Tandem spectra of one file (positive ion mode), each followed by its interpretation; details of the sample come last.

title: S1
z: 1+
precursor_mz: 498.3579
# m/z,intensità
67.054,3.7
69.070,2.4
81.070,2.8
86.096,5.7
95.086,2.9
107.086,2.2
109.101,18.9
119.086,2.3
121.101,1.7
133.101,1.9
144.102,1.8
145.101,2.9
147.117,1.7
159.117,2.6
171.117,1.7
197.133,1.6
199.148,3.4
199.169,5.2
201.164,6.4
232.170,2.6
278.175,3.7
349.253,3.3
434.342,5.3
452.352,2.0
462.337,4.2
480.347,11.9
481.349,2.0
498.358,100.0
The ion is C31H48NO4+. Estimated probability 0.99. Eluted at 6.2 min.
Fragment ions: 67.054 = C5H7+ | 69.070 = C5H9+ | 81.070 = C6H9+ | 86.096 = C5H12N+ | 95.086 = C7H11+ | 107.086 = C8H11+ | 109.101 = C8H13+ | 119.086 = C9H11+ | 121.101 = C9H13+ | 133.101 = C10H13+ | 144.102 = C7H14NO2+ | 145.101 = C11H13+ | 147.117 = C11H15+ | 159.117 = C12H15+ | 171.117 = C13H15+ | 197.133 = C15H17+ | 199.148 = C15H19+ | 199.169 = C12H23O2+ | 201.164 = C15H21+ | 232.170 = C15H22NO+ | 278.175 = C16H24NO3+ | 349.253 = C25H33O+ loss of C6H15NO3 | 434.342 = C30H44NO+ loss of CH2O2 + H2O | 452.352 = C30H46NO2+ loss of CH2O2 | 462.337 = C31H44NO2+ loss of 2 H2O | 480.347 = C31H46NO3+ loss of H2O | 498.358 = precursor

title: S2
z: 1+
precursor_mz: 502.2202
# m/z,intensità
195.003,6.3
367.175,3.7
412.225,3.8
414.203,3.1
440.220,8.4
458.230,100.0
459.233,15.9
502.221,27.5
Likely formula C28H33NO6 ([M+Na]+, ion C28H33NNaO6+). Estimated probability 0.95. Eluted at 6.3 min.
Candidates for C28H33NO6 [M+Na]+, with the chance of each: 0.09 CC1C=COC(=O)OC23C(O)=NC(Cc4ccccc4)C2C(C)C2(C)OC2C3C=CCC(C)C1=O | 0.03 CC1=C(C)C2C(Cc3ccccc3)NC(=O)C23OC(=O)OC=CC(C)C(=O)C(C)CC=CC3C1O (in silico) | 0.88 none of these
Fragment ions: 440.220 = C27H31NNaO3+ loss of CH2O3 | 458.230 = C27H33NNaO4+ loss of CO2 | 502.221 = precursor

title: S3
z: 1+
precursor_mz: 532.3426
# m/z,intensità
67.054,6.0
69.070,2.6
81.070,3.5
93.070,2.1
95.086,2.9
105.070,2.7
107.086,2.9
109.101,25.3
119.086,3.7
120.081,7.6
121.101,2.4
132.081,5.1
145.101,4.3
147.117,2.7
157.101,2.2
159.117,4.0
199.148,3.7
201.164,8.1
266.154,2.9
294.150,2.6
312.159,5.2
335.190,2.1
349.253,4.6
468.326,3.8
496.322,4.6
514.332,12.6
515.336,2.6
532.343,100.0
The ion is best explained as C34H46NO4+. Eluted at 6.3 min.
Fragment ions: 67.054 = C5H7+ | 69.070 = C5H9+ | 81.070 = C6H9+ | 93.070 = C7H9+ | 95.086 = C7H11+ | 105.070 = C8H9+ | 107.086 = C8H11+ | 109.101 = C8H13+ | 119.086 = C9H11+ | 120.081 = C8H10N+ | 121.101 = C9H13+ | 132.081 = C9H10N+ | 145.101 = C11H13+ | 147.117 = C11H15+ | 157.101 = C12H13+ | 159.117 = C12H15+ | 199.148 = C15H19+ | 201.164 = C15H21+ | 266.154 = C18H20NO+ | 294.150 = C19H20NO2+ | 312.159 = C19H22NO3+ | 349.253 = C25H33O+ loss of C9H13NO3 | 468.326 = C33H42NO+ loss of CH2O2 + H2O | 496.322 = C34H42NO2+ loss of 2 H2O | 514.332 = C34H44NO3+ loss of H2O | 532.343 = precursor

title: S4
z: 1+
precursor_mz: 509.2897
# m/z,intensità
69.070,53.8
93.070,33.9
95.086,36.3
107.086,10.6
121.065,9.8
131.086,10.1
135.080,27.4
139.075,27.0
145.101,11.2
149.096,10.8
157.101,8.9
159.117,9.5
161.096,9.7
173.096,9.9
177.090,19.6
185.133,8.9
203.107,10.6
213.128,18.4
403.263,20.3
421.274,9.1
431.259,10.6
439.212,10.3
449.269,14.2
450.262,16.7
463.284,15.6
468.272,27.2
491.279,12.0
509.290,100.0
The ion is C31H41O6+. Estimated probability 0.94. Eluted at 6.3 min.
Fragment ions: 69.070 = C5H9+ | 93.070 = C7H9+ | 95.086 = C7H11+ | 107.086 = C8H11+ | 121.065 = C8H9O+ | 131.086 = C10H11+ | 135.080 = C9H11O+ | 139.075 = C8H11O2+ | 145.101 = C11H13+ | 149.096 = C10H13O+ | 157.101 = C12H13+ | 159.117 = C12H15+ | 161.096 = C11H13O+ | 173.096 = C12H13O+ | 177.090 = C11H13O2+ | 185.133 = C14H17+ | 203.107 = C13H15O2+ | 213.128 = C15H17O+ | 403.263 = C28H35O2+ loss of C3H6O4 | 421.274 = C28H37O3+ loss of C3H4O3 | 431.259 = C29H35O3+ loss of C2H6O3 | 439.212 = C26H31O6+ loss of C5H10 | 449.269 = C29H37O4+ loss of C2H4O2 | 463.284 = C30H39O4+ loss of CH2O2 | 491.279 = C31H39O5+ loss of H2O | 509.290 = precursor

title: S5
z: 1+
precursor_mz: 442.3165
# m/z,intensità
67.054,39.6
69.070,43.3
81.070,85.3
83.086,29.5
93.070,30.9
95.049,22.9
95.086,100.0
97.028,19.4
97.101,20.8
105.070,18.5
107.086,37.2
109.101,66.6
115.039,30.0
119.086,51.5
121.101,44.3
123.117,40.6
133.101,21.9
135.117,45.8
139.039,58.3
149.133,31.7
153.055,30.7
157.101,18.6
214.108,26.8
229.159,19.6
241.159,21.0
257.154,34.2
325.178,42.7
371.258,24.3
The ion is C24H44NO6+. Estimated probability 0.99. Eluted at 6.5 min.
Fragment ions: 67.054 = C5H7+ | 69.070 = C5H9+ | 81.070 = C6H9+ | 83.086 = C6H11+ | 93.070 = C7H9+ | 95.049 = C6H7O+ | 95.086 = C7H11+ | 97.028 = C5H5O2+ | 97.101 = C7H13+ | 105.070 = C8H9+ | 107.086 = C8H11+ | 109.101 = C8H13+ | 115.039 = C5H7O3+ | 119.086 = C9H11+ | 121.101 = C9H13+ | 123.117 = C9H15+ | 133.101 = C10H13+ | 135.117 = C10H15+ | 139.039 = C7H7O3+ | 149.133 = C11H17+ | 153.055 = C8H9O3+ | 157.101 = C12H13+ | 214.108 = C10H16NO4+ | 229.159 = C16H21O+ | 241.159 = C17H21O+ | 371.258 = C24H35O3+ loss of H9NO3

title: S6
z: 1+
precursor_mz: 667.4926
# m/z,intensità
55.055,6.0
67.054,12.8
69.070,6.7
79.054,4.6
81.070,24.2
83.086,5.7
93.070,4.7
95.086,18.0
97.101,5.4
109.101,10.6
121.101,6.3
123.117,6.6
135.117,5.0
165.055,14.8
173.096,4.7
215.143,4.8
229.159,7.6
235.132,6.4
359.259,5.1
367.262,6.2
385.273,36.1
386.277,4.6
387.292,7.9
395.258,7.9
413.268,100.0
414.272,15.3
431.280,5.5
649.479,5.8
Formula C42H66O6 ([M+H]+), rings plus double bonds: 10. No structure assigned. Eluted at 6.5 min.
Fragment ions: 55.055 = C4H7+ | 67.054 = C5H7+ | 69.070 = C5H9+ | 79.054 = C6H7+ | 81.070 = C6H9+ | 83.086 = C6H11+ | 93.070 = C7H9+ | 95.086 = C7H11+ | 97.101 = C7H13+ | 109.101 = C8H13+ | 121.101 = C9H13+ | 123.117 = C9H15+ | 135.117 = C10H15+ | 165.055 = C9H9O3+ | 173.096 = C12H13O+ | 215.143 = C15H19O+ | 229.159 = C16H21O+ | 235.132 = C14H19O3+ | 359.259 = C23H35O3+ | 385.273 = C25H37O3+ | 395.258 = C26H35O3+ | 413.268 = C26H37O4+ | 431.280 = C26H39O5+

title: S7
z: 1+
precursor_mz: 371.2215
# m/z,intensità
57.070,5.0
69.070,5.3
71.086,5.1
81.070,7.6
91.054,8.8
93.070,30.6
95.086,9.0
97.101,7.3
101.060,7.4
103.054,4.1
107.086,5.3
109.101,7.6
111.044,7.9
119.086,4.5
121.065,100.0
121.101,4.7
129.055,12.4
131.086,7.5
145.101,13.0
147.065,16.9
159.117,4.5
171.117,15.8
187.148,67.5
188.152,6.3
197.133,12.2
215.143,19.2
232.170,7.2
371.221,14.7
The ion is C23H31O4+. Estimated probability 0.98. Eluted at 6.6 min.
Candidates, with the chance of each: 0.06 CC=CC=CC=CC(=O)C1C=C2COC(=O)C2(O)C2(C)CCCC(C)(C)C12 as [M+H]+ | 0.04 CC=CC=CC=CC(=O)OC1C=C2COC(O)C2(O)C2(C)CCCC(C)(C)C12 as [M+H-H2O]+ | 0.90 none of these
Fragment ions: 57.070 = C4H9+ | 69.070 = C5H9+ | 71.086 = C5H11+ | 81.070 = C6H9+ | 91.054 = C7H7+ | 93.070 = C7H9+ | 95.086 = C7H11+ | 97.101 = C7H13+ | 101.060 = C5H9O2+ | 103.054 = C8H7+ | 107.086 = C8H11+ | 109.101 = C8H13+ | 111.044 = C6H7O2+ | 119.086 = C9H11+ | 121.065 = C8H9O+ | 121.101 = C9H13+ | 129.055 = C6H9O3+ | 131.086 = C10H11+ | 145.101 = C11H13+ | 147.065 = C6H11O4+ | 159.117 = C12H15+ | 171.117 = C13H15+ | 187.148 = C14H19+ loss of C9H12O4 | 197.133 = C15H17+ loss of C8H14O4 | 215.143 = C15H19O+ loss of C8H12O3 | 371.221 = precursor

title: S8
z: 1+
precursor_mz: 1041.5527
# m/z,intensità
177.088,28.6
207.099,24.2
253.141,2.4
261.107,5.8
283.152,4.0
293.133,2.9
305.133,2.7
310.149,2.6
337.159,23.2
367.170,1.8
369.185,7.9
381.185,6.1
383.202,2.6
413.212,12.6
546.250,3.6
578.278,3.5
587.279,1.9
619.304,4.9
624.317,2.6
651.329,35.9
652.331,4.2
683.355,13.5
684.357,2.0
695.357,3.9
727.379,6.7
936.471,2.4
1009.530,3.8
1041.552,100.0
Unknown. Eluted at 6.7 min.

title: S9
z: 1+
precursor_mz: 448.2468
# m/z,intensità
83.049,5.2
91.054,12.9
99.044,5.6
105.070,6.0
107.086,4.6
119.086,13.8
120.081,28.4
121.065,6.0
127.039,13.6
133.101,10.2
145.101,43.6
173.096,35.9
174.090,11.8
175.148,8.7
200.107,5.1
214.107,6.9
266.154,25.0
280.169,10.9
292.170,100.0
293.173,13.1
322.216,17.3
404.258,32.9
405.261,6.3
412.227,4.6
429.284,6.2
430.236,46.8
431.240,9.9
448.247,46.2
The ion is C28H34NO4+. Estimated probability 1.00. Eluted at 6.8 min.
Candidates for C28H33NO4 [M+H]+, with the chance of each: 0.30 arthriniumnin A, CC1=CCC(=O)OC23C(=O)NC(Cc4ccccc4)C2C(C)C(C)=CC3C=CCC(C)C1=O | 0.70 none of these
Fragment ions: 83.049 = C5H7O+ | 91.054 = C7H7+ | 99.044 = C5H7O2+ | 105.070 = C8H9+ | 107.086 = C8H11+ | 119.086 = C9H11+ | 120.081 = C8H10N+ | 121.065 = C8H9O+ | 127.039 = C6H7O3+ | 133.101 = C10H13+ | 145.101 = C11H13+ | 173.096 = C12H13O+ | 175.148 = C13H19+ | 200.107 = C13H14NO+ | 214.107 = C10H16NO4+ | 266.154 = C18H20NO+ loss of C10H14O3 | 280.169 = C19H22NO+ loss of C9H12O3 | 292.170 = C20H22NO+ loss of C8H12O3 | 322.216 = C22H28NO+ loss of C6H6O3 | 404.258 = C27H34NO2+ loss of CO2 | 412.227 = C28H30NO2+ loss of 2 H2O | 430.236 = C28H32NO3+ loss of H2O | 448.247 = precursor

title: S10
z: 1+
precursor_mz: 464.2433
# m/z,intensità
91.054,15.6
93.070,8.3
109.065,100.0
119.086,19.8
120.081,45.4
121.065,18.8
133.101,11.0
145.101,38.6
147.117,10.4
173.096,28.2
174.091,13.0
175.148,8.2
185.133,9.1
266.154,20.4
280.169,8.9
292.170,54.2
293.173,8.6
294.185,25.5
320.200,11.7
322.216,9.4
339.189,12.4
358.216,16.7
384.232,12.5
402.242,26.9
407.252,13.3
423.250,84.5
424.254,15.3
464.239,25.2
The ion is C28H34NO5+. Likely class: Isoindoles and derivatives. Estimated probability 0.99. Eluted at 6.9 min.
Candidates for C28H33NO5 [M+H]+, with the chance of each: 0.25 Arundisin F, CC1=CCOC(=O)OC23C(=O)NC(Cc4ccccc4)C2C(C)C(C)=CC3C=CCC(C)C1=O | 0.05 CC1=CCC(=O)OC23C(=O)NC(Cc4ccccc4)C2C(C)C2(C)OC2C3C=CCC(C)C1=O | 0.70 none of these
Fragment ions: 91.054 = C7H7+ | 93.070 = C7H9+ | 109.065 = C7H9O+ | 119.086 = C9H11+ | 120.081 = C8H10N+ | 121.065 = C8H9O+ | 133.101 = C10H13+ | 145.101 = C11H13+ | 147.117 = C11H15+ | 173.096 = C12H13O+ | 174.091 = C11H12NO+ | 175.148 = C13H19+ | 185.133 = C14H17+ | 266.154 = C18H20NO+ loss of C10H14O4 | 280.169 = C19H22NO+ loss of C9H12O4 | 292.170 = C20H22NO+ loss of C8H12O4 | 294.185 = C20H24NO+ loss of C8H10O4 | 320.200 = C22H26NO+ loss of C6H8O4 | 322.216 = C22H28NO+ loss of C6H6O4 | 358.216 = C25H28NO+ loss of C3H6O4 | 384.232 = C27H30NO+ loss of CH4O4 | 402.242 = C27H32NO2+ loss of CH2O3 | 464.239 = precursor

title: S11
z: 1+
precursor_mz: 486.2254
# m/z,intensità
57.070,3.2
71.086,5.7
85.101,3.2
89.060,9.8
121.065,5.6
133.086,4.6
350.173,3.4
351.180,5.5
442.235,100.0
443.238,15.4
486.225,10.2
The ion is C28H33NNaO5+. Another ion of the same compound would help confirm this. Estimated probability 0.97. Eluted at 6.9 min.
Fragment ions: 71.086 = C5H11+ | 121.065 = C8H9O+ | 442.235 = C27H33NNaO3+ loss of CO2 | 486.225 = precursor

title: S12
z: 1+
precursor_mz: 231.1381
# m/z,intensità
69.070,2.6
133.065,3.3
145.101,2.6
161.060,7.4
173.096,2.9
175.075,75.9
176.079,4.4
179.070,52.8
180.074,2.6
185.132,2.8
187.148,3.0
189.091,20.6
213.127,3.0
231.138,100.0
The ion is C15H19O2+. Estimated probability 1.00. Eluted at 7.0 min.
Fragment ions: 133.065 = C9H9O+ loss of C6H10O | 161.060 = C10H9O2+ loss of C5H10 | 175.075 = C11H11O2+ loss of C4H8 | 189.091 = C12H13O2+ loss of C3H6 | 231.138 = precursor

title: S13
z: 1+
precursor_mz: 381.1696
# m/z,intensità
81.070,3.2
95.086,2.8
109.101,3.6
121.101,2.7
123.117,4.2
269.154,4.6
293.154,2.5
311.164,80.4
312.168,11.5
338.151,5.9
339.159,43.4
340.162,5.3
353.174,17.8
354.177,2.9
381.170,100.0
Likely formula C23H24O5 ([M+H]+, ion C23H25O5+). Estimated probability 0.91. Eluted at 7.1 min.
Candidates for C23H24O5 [M+H]+, with the chance of each: 0.35 rotiorin, CCC(C)C=C(C)C=CC1=CC2=CC3=C(C(C)=O)C(=O)OC3(C)C(=O)C2=CO1 | 0.20 CCC(C)C=C(C)C=CC1=CC2=CC(=O)C3(C)OC(=O)C(C(C)=O)=C3C2=CO1 | 0.45 none of these
Fragment ions: 109.101 = C8H13+ | 123.117 = C9H15+ | 269.154 = C18H21O2+ loss of C5H4O3 | 311.164 = C20H23O3+ loss of C3H2O2 | 339.159 = C21H23O4+ loss of C2H2O | 353.174 = C22H25O4+ loss of CO | 381.170 = precursor

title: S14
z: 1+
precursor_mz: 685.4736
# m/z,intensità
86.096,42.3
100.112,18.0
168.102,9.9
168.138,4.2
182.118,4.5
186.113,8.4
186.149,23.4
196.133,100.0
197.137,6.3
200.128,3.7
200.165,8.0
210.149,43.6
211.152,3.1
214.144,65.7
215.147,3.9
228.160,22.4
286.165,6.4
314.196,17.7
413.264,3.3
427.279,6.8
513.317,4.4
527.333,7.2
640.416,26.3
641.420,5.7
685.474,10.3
The ion is C35H65N4O9+. Likely class: Peptidomimetics. Estimated probability 0.99. Eluted at 7.3 min.
Fragment ions: 86.096 = C5H12N+ | 100.112 = C6H14N+ | 168.102 = C9H14NO2+ | 168.138 = C10H18NO+ | 182.118 = C10H16NO2+ | 186.113 = C9H16NO3+ | 186.149 = C10H20NO2+ | 196.133 = C11H18NO2+ | 200.165 = C11H22NO2+ | 210.149 = C12H20NO2+ | 214.144 = C11H20NO3+ | 228.160 = C12H22NO3+ | 286.165 = C14H24NO5+ | 314.196 = C16H28NO5+ | 427.279 = C22H39N2O6+ | 513.317 = C26H45N2O8+ loss of C9H20N2O | 527.333 = C27H47N2O8+ loss of C8H18N2O | 640.416 = C33H58N3O9+ loss of C2H7N | 685.474 = precursor

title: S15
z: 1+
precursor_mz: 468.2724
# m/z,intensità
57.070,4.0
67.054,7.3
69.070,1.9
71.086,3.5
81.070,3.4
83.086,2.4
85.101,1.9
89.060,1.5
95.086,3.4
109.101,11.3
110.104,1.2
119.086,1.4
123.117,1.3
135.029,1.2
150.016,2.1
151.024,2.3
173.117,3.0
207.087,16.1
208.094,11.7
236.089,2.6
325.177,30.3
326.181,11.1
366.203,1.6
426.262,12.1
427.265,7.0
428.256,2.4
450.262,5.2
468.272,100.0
Ion C21H43NO8P+; neutral C21H42NO8P, RDBE 2; structure open. Eluted at 7.4 min.
Fragment ions: 57.070 = C4H9+ | 67.054 = C5H7+ | 69.070 = C5H9+ | 71.086 = C5H11+ | 81.070 = C6H9+ | 83.086 = C6H11+ | 85.101 = C6H13+ | 89.060 = C4H9O2+ | 95.086 = C7H11+ | 109.101 = C8H13+ | 119.086 = C9H11+ | 123.117 = C9H15+ | 135.029 = C4H7O5+ | 173.117 = C9H17O3+ | 325.177 = C14H30O6P+ loss of C7H13NO2 | 366.203 = C16H33NO6P+ loss of C5H10O2 | 426.262 = C19H41NO7P+ loss of C2H2O | 450.262 = C21H41NO7P+ loss of H2O | 468.272 = precursor

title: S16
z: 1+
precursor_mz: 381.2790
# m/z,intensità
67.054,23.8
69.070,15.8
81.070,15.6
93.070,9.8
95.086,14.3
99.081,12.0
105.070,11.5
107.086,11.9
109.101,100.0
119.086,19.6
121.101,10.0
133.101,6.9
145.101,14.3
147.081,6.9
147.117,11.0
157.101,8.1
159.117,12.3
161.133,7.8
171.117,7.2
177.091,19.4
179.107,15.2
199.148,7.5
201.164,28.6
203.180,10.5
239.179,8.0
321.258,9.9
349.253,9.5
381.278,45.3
Likely formula C26H40O4 ([M+H-2H2O]+, ion C26H37O2+). Likely class: Prenol lipids. Estimated probability 0.80. Eluted at 7.4 min.
Candidates for C26H40O4 [M+H-2H2O]+, with the chance of each: 0.11 COC1CC2C(C)(CCC23OC(C=C(C)C)CC3C)CC2C3C1=COC3CC2(C)O | 0.89 none of these
Fragment ions: 67.054 = C5H7+ | 69.070 = C5H9+ | 81.070 = C6H9+ | 93.070 = C7H9+ | 95.086 = C7H11+ | 99.081 = C6H11O+ | 105.070 = C8H9+ | 107.086 = C8H11+ | 109.101 = C8H13+ | 119.086 = C9H11+ | 121.101 = C9H13+ | 133.101 = C10H13+ | 145.101 = C11H13+ | 147.081 = C10H11O+ | 147.117 = C11H15+ | 157.101 = C12H13+ | 159.117 = C12H15+ | 161.133 = C12H17+ | 171.117 = C13H15+ | 177.091 = C11H13O2+ | 179.107 = C11H15O2+ | 199.148 = C15H19+ loss of C11H18O2 | 201.164 = C15H21+ loss of C11H16O2 | 203.180 = C15H23+ loss of C11H14O2 | 239.179 = C18H23+ loss of C8H14O2 | 321.258 = C24H33+ loss of C2H4O2 | 349.253 = C25H33O+ loss of CH4O | 381.278 = precursor

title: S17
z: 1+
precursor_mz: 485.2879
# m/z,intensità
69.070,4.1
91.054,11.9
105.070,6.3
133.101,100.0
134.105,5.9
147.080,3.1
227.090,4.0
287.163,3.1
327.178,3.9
C29H40O6, [M+H]+: CCCc1ccc(C2OC(C(O)CO)C3OC(c4ccc(CCC)cc4)OC(CCC)C3O2)cc1 or an isomer (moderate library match). Eluted at 7.8 min.
Fragment ions: 91.054 = C7H7+ | 105.070 = C8H9+ | 133.101 = C10H13+ | 147.080 = C10H11O+

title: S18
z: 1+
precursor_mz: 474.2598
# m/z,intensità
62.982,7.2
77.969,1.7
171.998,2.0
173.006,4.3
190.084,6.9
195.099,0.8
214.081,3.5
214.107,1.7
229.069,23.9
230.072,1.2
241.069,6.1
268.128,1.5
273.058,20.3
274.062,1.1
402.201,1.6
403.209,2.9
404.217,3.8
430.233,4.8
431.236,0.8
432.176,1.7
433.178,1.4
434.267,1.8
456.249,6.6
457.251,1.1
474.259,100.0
No annotation. Eluted at 8.2 min.

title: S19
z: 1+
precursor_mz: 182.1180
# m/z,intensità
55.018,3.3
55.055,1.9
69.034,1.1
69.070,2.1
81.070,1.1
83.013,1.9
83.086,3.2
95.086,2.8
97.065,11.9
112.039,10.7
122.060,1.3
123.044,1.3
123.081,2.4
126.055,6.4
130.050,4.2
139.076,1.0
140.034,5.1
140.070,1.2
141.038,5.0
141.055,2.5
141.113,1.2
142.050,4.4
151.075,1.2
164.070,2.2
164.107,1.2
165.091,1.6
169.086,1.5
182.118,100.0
The ion is C10H16NO2+. Estimated probability 0.96. Eluted at 8.3 min.
Fragment ions: 55.018 = C3H3O+ loss of C7H13NO | 55.055 = C4H7+ loss of C6H9NO2 | 69.034 = C4H5O+ loss of C6H11NO | 69.070 = C5H9+ loss of C5H7NO2 | 81.070 = C6H9+ loss of C4H7NO2 | 83.013 = C4H3O2+ loss of C6H13N | 83.086 = C6H11+ loss of C4H5NO2 | 95.086 = C7H11+ loss of C3H5NO2 | 97.065 = C6H9O+ loss of C4H7NO | 112.039 = C5H6NO2+ loss of C5H10 | 122.060 = C7H8NO+ loss of C3H8O | 123.044 = C7H7O2+ loss of C3H9N | 123.081 = C8H11O+ loss of C2H5NO | 126.055 = C6H8NO2+ loss of C4H8 | 139.076 = C8H11O2+ loss of C2H5N | 140.070 = C7H10NO2+ loss of C3H6 | 151.075 = C9H11O2+ loss of CH5N | 164.107 = C10H14NO+ loss of H2O | 165.091 = C10H13O2+ loss of NH3 | 182.118 = precursor

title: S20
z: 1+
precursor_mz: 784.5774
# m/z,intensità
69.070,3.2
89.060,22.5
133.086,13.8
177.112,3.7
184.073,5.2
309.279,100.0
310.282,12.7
Likely formula C40H78O13 ([M+NH4]+, ion C40H82NO13+). Estimated probability 0.98. Eluted at 8.4 min.
Candidates for C40H78O13 [M+NH4]+, with the chance of each: 0.20 CCCCCCCCC=CCCCCCCCC(=O)OCCOCCOCCOCCOCCOCCOCCOCCOCCOCCOCCO (in silico) | 0.80 none of these
Fragment ions: 89.060 = C4H9O2+ | 133.086 = C6H13O3+ | 309.279 = C20H37O2+

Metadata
Sample origin: Alternaria
MS platform: Q Exactive
Sample metadata: time: 3 weeks; method: C18 reverse phase, positive ESI, Q Exactive; extract: ethyl acetate; material: fungal culture extract
Project: Chemical and Genetic Fungal Diversity
